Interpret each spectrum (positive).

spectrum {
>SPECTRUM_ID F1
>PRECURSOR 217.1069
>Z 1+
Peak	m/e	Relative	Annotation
1	69.070	19	C5H9+ (loss of C5H8O5)
2	83.049	22	C5H7O+ (loss of C5H10O4)
3	89.059	7	C4H9O2+ (loss of C6H8O3)
4	101.059	12	C5H9O2+ (loss of C5H8O3)
5	111.044	55	C6H7O2+ (loss of C4H10O3)
6	111.117	10	C8H15+ (loss of C2H2O5)
7	155.070	100	C8H11O3+ (loss of C2H6O2)
8	173.081	84	C8H13O4+ (loss of C2H4O)
9	199.096	11	C10H15O4+ (loss of H2O)
10	217.106	65	precursor
}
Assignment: Composition C10H17O5+; not identified further. Retention time: 7.2 min.

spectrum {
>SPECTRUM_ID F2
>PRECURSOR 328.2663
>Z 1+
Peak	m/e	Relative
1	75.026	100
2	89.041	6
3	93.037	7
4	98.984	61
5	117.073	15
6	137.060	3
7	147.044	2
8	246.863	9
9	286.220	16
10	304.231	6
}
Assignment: Unknown. Retention time: 7.4 min.

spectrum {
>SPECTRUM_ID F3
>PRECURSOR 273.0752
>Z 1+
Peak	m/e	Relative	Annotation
1	111.044	6	C6H7O2+ (loss of C9H6O3)
2	123.044	100	C7H7O2+ (loss of C8H6O3)
3	135.044	29	C8H7O2+ (loss of C7H6O3)
4	139.039	16	C7H7O3+ (loss of C8H6O2)
5	147.044	7	C9H7O2+ (loss of C6H6O3)
6	163.039	12	C9H7O3+ (loss of C6H6O2)
7	227.070	7	C14H11O3+ (loss of CH2O2)
8	245.081	5	C14H13O4+ (loss of CO)
9	255.064	12	C15H11O4+ (loss of H2O)
10	273.075	12	precursor
}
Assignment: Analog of Melilitocarpan B (COc1ccc2c(c1O)OCC1c3ccc(O)cc3OC21); mass difference -14.0157, -CH2. That gives C15H12O5 ([M+H]+). Treat the relationship as a lead only. Retention time: 7.1 min.

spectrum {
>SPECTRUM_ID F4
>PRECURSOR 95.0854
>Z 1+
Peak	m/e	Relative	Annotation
1	62.024	10
2	63.047	7
3	65.038	9	C5H5+ (loss of C2H6)
4	67.054	92	C5H7+ (loss of C2H4)
5	68.049	15
6	71.029	10
7	77.023	10
8	79.021	10
9	95.085	100	precursor
}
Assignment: Composition C7H11+; not identified further. Possibly formed in the source. Retention time: 7.6 min.

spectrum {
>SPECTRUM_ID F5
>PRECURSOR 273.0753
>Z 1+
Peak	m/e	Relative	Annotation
1	95.049	13	C6H7O+ (loss of C9H6O4)
2	123.044	100	C7H7O2+ (loss of C8H6O3)
3	135.044	29	C8H7O2+ (loss of C7H6O3)
4	139.039	13	C7H7O3+ (loss of C8H6O2)
5	140.047	56	C7H8O3+•
6	155.070	42
7	163.038	9
8	181.049	8	C9H9O4+ (loss of C6H4O)
9	184.036	34	C8H8O5+•
10	199.059	23
}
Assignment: Composition C15H13O5+; not identified further. Retention time: 7.3 min.
Possible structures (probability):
  epicatechin, Oc1cc(O)c2c(c1)OC(c1ccc(O)c(O)c1)C(O)C2 as [M+H-H2O]+ (11%)
  Oc1ccc2c(c1)OCC1c3c(O)cc(O)cc3OC21 as [M+H]+ (in silico) (5%)
  none of these (84%)

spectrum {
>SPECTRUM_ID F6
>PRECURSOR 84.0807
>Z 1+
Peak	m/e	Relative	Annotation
1	55.054	15	C4H7+ (loss of CH3N)
2	56.050	28	C3H6N+ (loss of C2H4)
3	56.965	18
4	66.042	12
5	67.054	59	C5H7+ (loss of NH3)
6	68.049	13	C4H6N+ (loss of CH4)
7	84.080	100	precursor
}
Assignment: Composition C5H10N+; not identified further. Retention time: 7.2 min.

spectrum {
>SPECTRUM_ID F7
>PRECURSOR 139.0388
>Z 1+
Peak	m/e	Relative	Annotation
1	56.965	40
2	65.039	34	C5H5+ (loss of C2H2O3)
3	83.049	32	C5H7O+ (loss of C2O2)
4	93.033	35	C6H5O+ (loss of CH2O2)
5	93.070	23
6	98.961	34
7	111.044	100	C6H7O2+ (loss of CO)
8	121.028	22	C7H5O2+ (loss of H2O)
9	121.101	15
10	139.039	97	precursor
}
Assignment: Composition C7H7O3+; not identified further. Retention time: 7.2 min.

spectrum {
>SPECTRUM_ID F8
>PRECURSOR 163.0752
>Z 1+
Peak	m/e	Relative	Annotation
1	55.054	23	C4H7+ (loss of C6H4O2)
2	57.070	40
3	75.026	16
4	84.960	39
5	89.060	52
6	105.034	84	C7H5O+ (loss of C3H6O)
7	121.065	42	C8H9O+ (loss of C2H2O)
8	131.049	17	C9H7O+ (loss of CH4O)
9	145.065	27	C10H9O+ (loss of H2O)
10	163.075	100	precursor
}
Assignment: Composition C10H11O2+; not identified further. Possibly formed in the source. Retention time: 7.3 min.

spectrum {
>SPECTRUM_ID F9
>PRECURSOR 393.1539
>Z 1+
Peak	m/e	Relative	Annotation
1	73.028	24	C3H5O2+
2	125.060	97	C7H9O2+
3	137.059	12	C8H9O2+
4	147.044	4	C9H7O2+
5	149.023	18	C8H5O3+
6	149.059	4	C9H9O2+
7	150.026	12
8	151.039	100	C8H7O3+
9	179.070	73	C10H11O3+
10	197.080	50	C10H13O4+ (loss of C10H12O4)
}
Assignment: Composition C20H25O8+; not identified further. Class: Organooxygen compounds. Retention time: 7.5 min.

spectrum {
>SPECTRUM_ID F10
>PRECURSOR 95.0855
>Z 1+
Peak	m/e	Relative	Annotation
1	67.054	50	C5H7+ (loss of C2H4)
2	75.065	11
3	79.021	13
4	95.085	100	precursor
}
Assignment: Composition C7H11+; not identified further. Possibly formed in the source. Retention time: 7.4 min.

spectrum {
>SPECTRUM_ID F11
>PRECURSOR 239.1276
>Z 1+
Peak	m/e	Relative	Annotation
1	59.049	30	C3H7O+ (loss of C10H12O3)
2	89.060	6	C4H9O2+ (loss of C9H10O2)
3	91.054	6	C7H7+ (loss of C6H12O4)
4	105.033	100	C7H5O+ (loss of C6H14O3)
5	119.085	11	C9H11+ (loss of C4H8O4)
6	123.044	19	C7H7O2+ (loss of C6H12O2)
7	149.060	5	C9H9O2+ (loss of C4H10O2)
8	163.075	92	C10H11O2+ (loss of C3H8O2)
9	175.076	12	C11H11O2+ (loss of C2H8O2)
10	221.083	6
}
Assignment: Ion C13H19O4+, likely [M+H]+ of C13H18O4; structure open. Retention time: 7.1 min.
Possible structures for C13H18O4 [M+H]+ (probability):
  2-[2-(2-methoxyethoxy)ethoxy]-1-phenylethanone, COCCOCCOCC(=O)c1ccccc1 (14%)
  1-(2-hydroxypropoxy)propan-2-yl benzoate, CC(O)COCC(C)OC(=O)c1ccccc1 (9%)
  none of these (77%)

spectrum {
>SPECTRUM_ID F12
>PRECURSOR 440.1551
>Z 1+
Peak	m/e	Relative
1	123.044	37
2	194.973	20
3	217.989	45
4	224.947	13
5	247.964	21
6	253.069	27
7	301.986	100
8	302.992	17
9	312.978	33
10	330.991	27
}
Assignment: Unknown. Retention time: 7.1 min.

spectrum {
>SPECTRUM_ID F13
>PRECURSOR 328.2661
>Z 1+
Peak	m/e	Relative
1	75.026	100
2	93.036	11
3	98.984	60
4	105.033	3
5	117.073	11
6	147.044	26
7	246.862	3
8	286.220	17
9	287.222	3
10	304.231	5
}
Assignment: Not annotated. Retention time: 7.6 min.

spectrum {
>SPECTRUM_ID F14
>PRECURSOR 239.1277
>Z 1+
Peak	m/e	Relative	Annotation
1	59.049	30	C3H7O+ (loss of C10H12O3)
2	87.044	7	C4H7O2+ (loss of C9H12O2)
3	89.059	5	C4H9O2+ (loss of C9H10O2)
4	105.033	100	C7H5O+ (loss of C6H14O3)
5	106.037	6
6	119.085	5	C9H11+ (loss of C4H8O4)
7	149.059	7	C9H9O2+ (loss of C4H10O2)
8	163.075	77	C10H11O2+ (loss of C3H8O2)
9	197.081	7	C10H13O4+ (loss of C3H6)
10	221.083	7
}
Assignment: Ion C13H19O4+, likely [M+H]+ of C13H18O4; structure open. Retention time: 7.3 min.
Possible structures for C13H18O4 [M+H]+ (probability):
  2-[2-(2-methoxyethoxy)ethoxy]-1-phenylethanone, COCCOCCOCC(=O)c1ccccc1 (14%)
  1-(2-hydroxypropoxy)propan-2-yl benzoate, CC(O)COCC(C)OC(=O)c1ccccc1 (9%)
  none of these (77%)

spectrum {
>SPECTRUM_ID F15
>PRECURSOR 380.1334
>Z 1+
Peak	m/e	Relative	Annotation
1	107.049	6	C7H7O+
2	123.044	100	C7H7O2+
3	137.060	8	C8H9O2+
4	147.044	29	C9H7O2+
5	151.039	6	C8H7O3+
6	163.039	63	C9H7O3+
7	165.055	38	C9H9O3+
8	193.049	60	C10H9O4+ (loss of C8H13NO4)
9	205.050	7	C11H9O4+ (loss of C7H13NO4)
10	211.059	28	C10H11O5+ (loss of C8H11NO3)
}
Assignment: Ion C18H22NO8+, likely [M+NH4]+ of C18H18O8; structure open. Class: Flavonoids. Retention time: 7.6 min.

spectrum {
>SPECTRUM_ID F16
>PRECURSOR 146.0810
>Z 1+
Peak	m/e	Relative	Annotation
1	82.065	14	C5H8N+ (loss of CH2O2 + H2O)
2	100.076	95	C5H10NO+ (loss of CH2O2)
3	101.079	4
4	103.956	4
5	104.009	3
6	105.954	6
7	122.019	3
8	124.015	2
9	128.070	6	C6H10NO2+ (loss of H2O)
10	146.081	100	precursor
}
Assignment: Ion C6H12NO3+, likely [M+H]+ of C6H11NO3; structure open. Class: Carboxylic acids and derivatives. Retention time: 7.7 min.
Possible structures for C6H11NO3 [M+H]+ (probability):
  CN1CC(O)CC1C(=O)O (6%)
  O=C(O)C1CCC(O)CN1 (6%)
  O=C(O)C1CC(O)CCN1 (3%)
  none of these (85%)

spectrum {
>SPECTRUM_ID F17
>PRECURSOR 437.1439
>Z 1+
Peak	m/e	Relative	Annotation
1	107.049	100	C7H7O+
2	123.044	12	C7H7O2+
3	147.044	20	C9H7O2+
4	167.070	7
5	241.086	6	C15H13O3+ (loss of C6H12O7)
6	253.085	17	C16H13O3+ (loss of C5H12O7)
7	269.080	5
8	271.096	5	C16H15O4+ (loss of C5H10O6)
9	281.079	12
10	295.094	6
}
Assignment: Formula C21H24O10, ion [M+H]+. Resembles Coatlin A (O=C(c1ccc(O)c(C2OC(CO)C(O)C(O)C2O)c1O)C(O)Cc1ccc(O)cc1) but not peak for peak; possibly an isomer. The spectrum does not separate it from O=C(Cc1ccc(O)cc1)C(O)c1ccc(O)c(C2OC(CO)C(O)C(O)C2O)c1O. Compound class: Linear 1,3-diarylpropanoids. Retention time: 7.5 min.

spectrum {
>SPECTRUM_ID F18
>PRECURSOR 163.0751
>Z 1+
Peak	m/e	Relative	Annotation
1	55.054	21	C4H7+ (loss of C6H4O2)
2	57.070	32
3	89.060	47
4	105.033	83	C7H5O+ (loss of C3H6O)
5	117.070	21	C9H9+ (loss of CH2O2)
6	121.064	27	C8H9O+ (loss of C2H2O)
7	131.049	41	C9H7O+ (loss of CH4O)
8	135.044	62	C8H7O2+ (loss of C2H4)
9	145.065	100	C10H9O+ (loss of H2O)
10	163.075	84	precursor
}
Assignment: Composition C10H11O2+; not identified further. Retention time: 7.7 min.

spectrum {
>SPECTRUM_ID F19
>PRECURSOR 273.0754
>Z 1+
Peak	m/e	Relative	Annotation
1	107.049	11	C7H7O+ (loss of C8H6O4)
2	111.044	29	C6H7O2+ (loss of C9H6O3)
3	123.044	34	C7H7O2+ (loss of C8H6O3)
4	135.044	100	C8H7O2+ (loss of C7H6O3)
5	139.039	56	C7H7O3+ (loss of C8H6O2)
6	147.044	6	C9H7O2+ (loss of C6H6O3)
7	163.039	22	C9H7O3+ (loss of C6H6O2)
8	227.070	7	C14H11O3+ (loss of CH2O2)
9	245.081	9	C14H13O4+ (loss of CO)
10	255.065	12	C15H11O4+ (loss of H2O)
}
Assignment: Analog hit: Dihydrodaidzein | O=C1c2ccc(O)cc2OCC1c1ccc(O)cc1 | [M+H]+ | delta +15.9949 | +O. That gives C15H12O5 ([M+H]+). Probably an extra oxygen (hydroxylated or oxidized form); the site is not known. The scaffold is a hypothesis. Retention time: 7.7 min.

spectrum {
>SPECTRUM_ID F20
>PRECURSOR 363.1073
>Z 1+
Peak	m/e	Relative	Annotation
1	75.026	11
2	121.028	10	C7H5O2+
3	123.044	100	C7H7O2+
4	137.060	15	C8H9O2+
5	147.044	28	C9H7O2+
6	163.039	47	C9H7O3+
7	165.054	34	C9H9O3+ (loss of C9H10O5)
8	177.054	10	C10H9O3+ (loss of C8H10O5)
9	193.049	54	C10H9O4+ (loss of C8H10O4)
10	207.065	8	C11H11O4+ (loss of C7H8O4)
}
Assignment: Composition C18H19O8+; not identified further. Retention time: 7.4 min.

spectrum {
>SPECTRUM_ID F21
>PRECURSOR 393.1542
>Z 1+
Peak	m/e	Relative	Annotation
1	73.028	23	C3H5O2+
2	123.044	6	C7H7O2+
3	125.060	99	C7H9O2+
4	137.059	27	C8H9O2+
5	147.044	8	C9H7O2+
6	149.023	12	C8H5O3+
7	149.060	4
8	151.039	100	C8H7O3+
9	179.070	74	C10H11O3+
10	197.081	50	C10H13O4+ (loss of C10H12O4)
}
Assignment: Composition C20H25O8+; not identified further. Class: Organooxygen compounds. Retention time: 7.7 min.

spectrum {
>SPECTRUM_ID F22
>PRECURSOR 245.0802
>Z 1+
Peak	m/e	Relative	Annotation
1	61.094	3
2	81.070	5
3	95.049	4
4	107.049	41	C7H7O+ (loss of C7H6O3)
5	111.044	5	C6H7O2+ (loss of C8H6O2)
6	135.044	100	C8H7O2+ (loss of C6H6O2)
7	199.076	8	C13H11O2+ (loss of CH2O2)
8	227.070	5	C14H11O3+ (loss of H2O)
9	245.079	15	precursor
}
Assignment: Formula C14H12O4, ion [M+H]+. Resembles piceatannol (Oc1cc(O)cc(C=Cc2ccc(O)c(O)c2)c1) but not peak for peak; possibly an isomer. Compound class: Stilbenes. Retention time: 7.7 min.

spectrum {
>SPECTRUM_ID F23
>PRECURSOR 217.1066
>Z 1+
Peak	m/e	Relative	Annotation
1	55.054	7	C4H7+ (loss of C6H10O5)
2	69.070	24	C5H9+ (loss of C5H8O5)
3	83.049	23	C5H7O+ (loss of C5H10O4)
4	101.060	12	C5H9O2+ (loss of C5H8O3)
5	111.044	59	C6H7O2+ (loss of C4H10O3)
6	111.117	14	C8H15+ (loss of C2H2O5)
7	155.070	100	C8H11O3+ (loss of C2H6O2)
8	173.081	91	C8H13O4+ (loss of C2H4O)
9	199.096	9	C10H15O4+ (loss of H2O)
10	217.106	63	precursor
}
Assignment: Composition C10H17O5+; not identified further. Retention time: 7.4 min.

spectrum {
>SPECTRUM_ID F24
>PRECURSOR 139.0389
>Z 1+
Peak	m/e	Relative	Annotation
1	56.965	46
2	65.039	33	C5H5+ (loss of C2H2O3)
3	83.049	27	C5H7O+ (loss of C2O2)
4	93.033	46	C6H5O+ (loss of CH2O2)
5	93.070	21
6	95.049	24	C6H7O+ (loss of CO2)
7	98.961	27
8	111.044	100	C6H7O2+ (loss of CO)
9	121.028	23	C7H5O2+ (loss of H2O)
10	139.039	55	precursor
}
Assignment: Composition C7H7O3+; not identified further. Retention time: 7.6 min.

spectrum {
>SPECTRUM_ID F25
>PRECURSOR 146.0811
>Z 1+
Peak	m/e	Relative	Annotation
1	82.065	13	C5H8N+ (loss of CH2O2 + H2O)
2	99.113	3
3	100.076	100	C5H10NO+ (loss of CH2O2)
4	101.079	4
5	102.050	3
6	105.954	4
7	124.015	4
8	128.070	5	C6H10NO2+ (loss of H2O)
9	128.950	3
10	146.081	100	precursor
}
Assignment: Ion C6H12NO3+, likely [M+H]+ of C6H11NO3; structure open. Class: Carboxylic acids and derivatives. Retention time: 7.4 min.
Possible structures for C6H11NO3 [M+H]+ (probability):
  CN1CC(O)CC1C(=O)O (7%)
  O=C(O)C1CCC(O)CN1 (6%)
  none of these (87%)

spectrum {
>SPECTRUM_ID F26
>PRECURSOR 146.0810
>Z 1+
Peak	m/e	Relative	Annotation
1	82.065	15	C5H8N+ (loss of CH2O2 + H2O)
2	100.075	95	C5H10NO+ (loss of CH2O2)
3	101.079	4
4	103.955	2
5	105.953	3
6	119.049	3
7	128.070	5	C6H10NO2+ (loss of H2O)
8	128.950	2
9	146.081	100	precursor
}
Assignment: Ion C6H12NO3+, likely [M+H]+ of C6H11NO3; structure open. Class: Carboxylic acids and derivatives. Retention time: 7.5 min.
Possible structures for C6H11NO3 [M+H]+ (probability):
  CN1CC(O)CC1C(=O)O (7%)
  O=C(O)C1CCC(O)CN1 (6%)
  none of these (87%)

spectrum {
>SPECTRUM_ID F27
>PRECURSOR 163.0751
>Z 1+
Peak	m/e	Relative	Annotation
1	55.054	21	C4H7+ (loss of C6H4O2)
2	57.070	37
3	81.033	14	C5H5O+ (loss of C5H6O)
4	84.960	29
5	89.060	56
6	105.033	85	C7H5O+ (loss of C3H6O)
7	121.065	52	C8H9O+ (loss of C2H2O)
8	145.065	25	C10H9O+ (loss of H2O)
9	146.081	17
10	163.075	100	precursor
}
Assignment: Composition C10H11O2+; not identified further. Retention time: 7.1 min.

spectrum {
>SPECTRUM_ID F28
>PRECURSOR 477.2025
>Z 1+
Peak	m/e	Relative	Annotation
1	58.065	100	C3H8N+
2	123.044	14	C7H7O2+
3	149.045	4	C5H9O5+
4	160.076	6	C10H10NO+
5	221.084	6
6	280.096	67	C17H14NO3+ (loss of C10H15NO3)
7	281.103	5
8	282.110	5
9	292.094	5
10	432.144	28	C25H22NO6+ (loss of C2H7N)
}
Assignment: Ion C27H29N2O6+, likely [M+H]+ of C27H28N2O6; structure open. Retention time: 7.5 min.
Possible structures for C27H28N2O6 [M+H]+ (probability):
  Yuremamine, CN(C)CCc1c2n(c3ccccc13)C(c1cc(O)c(O)c(O)c1)C(O)C2c1ccc(O)cc1O (20%)
  CN(C)CCc1c(C2c3ccc(O)cc3OC(c3cc(O)c(O)c(O)c3)C2O)[nH]c2ccccc12 (12%)
  CN(C)CCc1cn(-c2c(O)cc(O)c3c2OC(c2ccc(O)c(O)c2)C(O)C3)c2ccccc12 (in silico) (3%)
  none of these (65%)

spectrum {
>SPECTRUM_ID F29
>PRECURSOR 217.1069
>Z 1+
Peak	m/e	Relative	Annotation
1	69.070	20	C5H9+ (loss of C5H8O5)
2	83.049	23	C5H7O+ (loss of C5H10O4)
3	89.059	6	C4H9O2+ (loss of C6H8O3)
4	101.060	14	C5H9O2+ (loss of C5H8O3)
5	111.044	57	C6H7O2+ (loss of C4H10O3)
6	111.117	11	C8H15+ (loss of C2H2O5)
7	155.070	100	C8H11O3+ (loss of C2H6O2)
8	173.081	81	C8H13O4+ (loss of C2H4O)
9	199.096	9	C10H15O4+ (loss of H2O)
10	217.107	60	precursor
}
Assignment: Composition C10H17O5+; not identified further. Retention time: 7.0 min.

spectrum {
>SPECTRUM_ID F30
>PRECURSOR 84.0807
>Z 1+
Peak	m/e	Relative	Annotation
1	52.053	8
2	55.054	13	C4H7+ (loss of CH3N)
3	56.050	18	C3H6N+ (loss of C2H4)
4	67.017	14
5	67.054	13	C5H7+ (loss of NH3)
6	68.049	10	C4H6N+ (loss of CH4)
7	84.081	100	precursor
}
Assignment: Composition C5H10N+; not identified further. Retention time: 7.7 min.

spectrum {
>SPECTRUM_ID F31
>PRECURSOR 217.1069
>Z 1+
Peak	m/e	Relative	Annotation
1	69.070	12	C5H9+ (loss of C5H8O5)
2	83.049	25	C5H7O+ (loss of C5H10O4)
3	89.060	7	C4H9O2+ (loss of C6H8O3)
4	101.060	12	C5H9O2+ (loss of C5H8O3)
5	111.044	51	C6H7O2+ (loss of C4H10O3)
6	111.117	7	C8H15+ (loss of C2H2O5)
7	155.070	100	C8H11O3+ (loss of C2H6O2)
8	173.081	89	C8H13O4+ (loss of C2H4O)
9	199.096	8	C10H15O4+ (loss of H2O)
10	217.106	65	precursor
}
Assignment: Composition C10H17O5+; not identified further. Retention time: 7.6 min.

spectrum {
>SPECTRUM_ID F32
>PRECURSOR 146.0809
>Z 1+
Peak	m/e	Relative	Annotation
1	82.065	15	C5H8N+ (loss of CH2O2 + H2O)
2	96.961	3
3	100.076	92	C5H10NO+ (loss of CH2O2)
4	101.079	4
5	103.955	3
6	105.954	6
7	122.019	2
8	128.070	5	C6H10NO2+ (loss of H2O)
9	128.951	3
10	146.081	100	precursor
}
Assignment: Ion C6H12NO3+, likely [M+H]+ of C6H11NO3; structure open. Class: Carboxylic acids and derivatives. Retention time: 7.0 min.
Possible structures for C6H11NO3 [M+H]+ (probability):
  CN1CC(O)CC1C(=O)O (7%)
  O=C(O)C1CCC(O)CN1 (6%)
  none of these (87%)

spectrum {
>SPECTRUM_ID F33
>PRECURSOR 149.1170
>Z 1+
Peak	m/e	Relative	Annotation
1	59.049	59	C3H7O+ (loss of C4H10O2)
2	73.065	100	C4H9O+ (loss of C3H8O2)
3	74.918	13
4	121.028	21
5	129.894	4
6	132.003	16
7	135.841	10
8	138.962	12
9	143.862	21
}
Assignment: Ion C7H17O3+, likely [M+H]+ of C7H16O3; structure open. Class: Organooxygen compounds. Retention time: 7.2 min.

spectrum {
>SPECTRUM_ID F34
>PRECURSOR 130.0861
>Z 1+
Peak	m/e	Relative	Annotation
1	69.070	9	C5H9+ (loss of CH3NO2)
2	73.065	25	C4H9O+ (loss of C2H3NO)
3	74.096	11	C4H12N+ (loss of C2O2)
4	75.026	75
5	84.081	100	C5H10N+ (loss of CH2O2)
6	87.004	9
7	88.076	11	C4H10NO+ (loss of C2H2O)
8	89.060	14	C4H9O2+ (loss of C2H3N)
9	113.964	60
10	130.086	62	precursor
}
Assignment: Ion C6H12NO2+, likely [M+H]+ of C6H11NO2; structure open. Retention time: 7.1 min.
Possible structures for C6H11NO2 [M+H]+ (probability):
  Pipecolic acid, O=C(O)C1CCCCN1 (11%)
  cycloleucine, NC1(C(=O)O)CCCC1 (4%)
  none of these (85%)

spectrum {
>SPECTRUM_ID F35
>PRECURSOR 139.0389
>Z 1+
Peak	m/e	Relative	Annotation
1	56.965	41
2	65.039	31	C5H5+ (loss of C2H2O3)
3	83.049	35	C5H7O+ (loss of C2O2)
4	93.033	33	C6H5O+ (loss of CH2O2)
5	93.070	19
6	95.049	100	C6H7O+ (loss of CO2)
7	98.961	30
8	111.044	86	C6H7O2+ (loss of CO)
9	121.028	48	C7H5O2+ (loss of H2O)
10	139.039	84	precursor
}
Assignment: Composition C7H7O3+; not identified further. Retention time: 7.4 min.

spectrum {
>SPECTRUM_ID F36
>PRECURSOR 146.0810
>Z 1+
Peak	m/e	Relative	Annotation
1	82.065	15	C5H8N+ (loss of CH2O2 + H2O)
2	100.076	91	C5H10NO+ (loss of CH2O2)
3	101.079	4
4	104.009	3
5	105.954	5
6	122.019	3
7	124.015	3
8	128.070	6	C6H10NO2+ (loss of H2O)
9	128.950	3
10	146.081	100	precursor
}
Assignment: Ion C6H12NO3+, likely [M+H]+ of C6H11NO3; structure open. Class: Carboxylic acids and derivatives. Retention time: 7.2 min.
Possible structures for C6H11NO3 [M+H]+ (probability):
  CN1CC(O)CC1C(=O)O (7%)
  O=C(O)C1CCC(O)CN1 (6%)
  none of these (87%)

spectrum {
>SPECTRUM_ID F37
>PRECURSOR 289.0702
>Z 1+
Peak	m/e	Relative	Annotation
1	107.049	40	C7H7O+ (loss of C8H6O5)
2	119.086	54
3	123.044	36	C7H7O2+ (loss of C8H6O4)
4	135.044	62	C8H7O2+ (loss of C7H6O4)
5	139.039	61	C7H7O3+ (loss of C8H6O3)
6	153.018	39	C7H5O4+ (loss of C8H8O2)
7	163.039	37	C9H7O3+ (loss of C6H6O3)
8	215.070	100	C13H11O3+ (loss of C2H2O3)
9	243.065	83	C14H11O4+ (loss of CH2O2)
10	271.059	26	C15H11O5+ (loss of H2O)
}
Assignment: Composition C15H13O6+; not identified further. Retention time: 7.6 min.

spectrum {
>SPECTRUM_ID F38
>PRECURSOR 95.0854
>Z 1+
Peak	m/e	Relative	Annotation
1	62.024	9
2	67.054	69	C5H7+ (loss of C2H4)
3	68.049	8
4	68.057	8
5	77.023	14
6	79.021	30
7	79.916	5
8	93.070	6
9	95.085	100	precursor
}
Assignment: Composition C7H11+; not identified further. Possibly formed in the source. Retention time: 7.1 min.

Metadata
Organisms in the study include: Aspergillaceae sp., Meruliaceae sp.
Instrument: Q Exactive Plus
Extract: 50/50 methanol/water
Material: unwetted wood shavings
Data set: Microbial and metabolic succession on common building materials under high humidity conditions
